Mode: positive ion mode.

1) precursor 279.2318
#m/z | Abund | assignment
67.0547 | 625 | C5H7+
69.0703 | 124 | C5H9+
71.0859 | 235 | C5H11+
79.0548 | 67 | C6H7+
81.0702 | 999 | C6H9+
83.0859 | 94 | C6H11+
85.1012 | 69 | C6H13+
93.0700 | 117 | C7H9+
95.0857 | 775 | C7H11+
99.0805 | 118 | C6H11O+
109.1014 | 368 | C8H13+
121.1013 | 263 | C9H13+
123.1164 | 115 | C9H15+
131.0852 | 72 | C10H11+
135.1171 | 128 | C10H15+
147.1170 | 115 | C11H15+
149.0244 | 69 | 
173.1329 | 82 | 
184.0737 | 71 | 
192.9107 | 98 | 
261.2207 | 88 | C18H29O+ (H2O lost)
279.2326 | 518 | C18H31O2+ precursor
Result: Composition C18H31O2+; not identified further. Likely class: Fatty Acyls. RT = 6.9 min

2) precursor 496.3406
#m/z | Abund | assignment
60.0814 | 47 | C3H10N+
71.0860 | 12 | 
86.0966 | 171 | C5H12N+
95.0857 | 13 | 
98.9845 | 47 | H4O4P+
104.1071 | 849 | C5H14NO+
105.1105 | 18 | 
125.0001 | 62 | C2H6O4P+
155.0107 | 71 | C3H8O5P+
184.0736 | 999 | C5H15NO4P+
185.0769 | 24 | 
258.1104 | 12 | 
313.2737 | 24 | 
478.3295 | 52 | C24H49NO6P+ (H2O lost)
496.3406 | 117 | C24H51NO7P+ precursor
Result: [M+H]+ of LPC 16:0, C24H50NO7P (rule-based lipid annotation). RT = 7.1 min

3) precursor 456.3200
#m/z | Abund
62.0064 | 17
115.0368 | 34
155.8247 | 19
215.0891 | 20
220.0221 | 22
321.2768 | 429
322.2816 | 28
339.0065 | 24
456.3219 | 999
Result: Not annotated. RT = 7.1 min

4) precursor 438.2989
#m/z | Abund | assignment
69.0702 | 68 | 
72.9241 | 42 | 
81.0706 | 46 | C6H9+
83.0858 | 80 | C6H11+
84.0810 | 66 | C5H10N+
97.1014 | 48 | C7H13+
113.0002 | 191 | 
130.8669 | 42 | 
169.0257 | 51 | 
247.0285 | 45 | 
266.2843 | 999 | C18H36N+
267.2892 | 58 | 
284.2954 | 382 | C18H38NO+
308.7638 | 44 | 
319.1945 | 194 | 
337.2056 | 227 | 
420.2870 | 191 | C21H43NO5P+ (H2O lost)
421.2917 | 47 | 
438.2982 | 181 | C21H45NO6P+ precursor
Result: Tentative: LPE O-16:1 (C21H44NO6P, [M+H]+). Belongs to ether lysophosphatidylethanolamine. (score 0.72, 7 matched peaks). RT = 7.2 min

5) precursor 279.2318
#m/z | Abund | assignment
55.0548 | 43 | C4H7+
67.0547 | 785 | C5H7+
69.0703 | 104 | C5H9+
79.0546 | 75 | C6H7+
81.0702 | 999 | C6H9+
83.0858 | 65 | C6H11+
93.0702 | 77 | C7H9+
95.0857 | 931 | C7H11+
97.1015 | 45 | C7H13+
107.0858 | 88 | C8H11+
109.1015 | 666 | C8H13+
121.1015 | 97 | C9H13+
123.1170 | 382 | C9H15+
131.0859 | 39 | 
133.1014 | 52 | C10H13+
135.1171 | 75 | C10H15+
137.1328 | 157 | C10H17+
149.1329 | 42 | C11H17+
151.1481 | 46 | C11H19+
173.1329 | 56 | 
261.2215 | 63 | C18H29O+ (H2O lost)
279.2321 | 540 | C18H31O2+ precursor
Result: Composition C18H31O2+; not identified further. RT = 7.4 min

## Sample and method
Sample origin: Mus musculus
Instrument: Q Exactive
Extract: methanol-water (1:1)
Method: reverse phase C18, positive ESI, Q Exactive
Title: ABX 3D Mouse Plates 1-16
Repository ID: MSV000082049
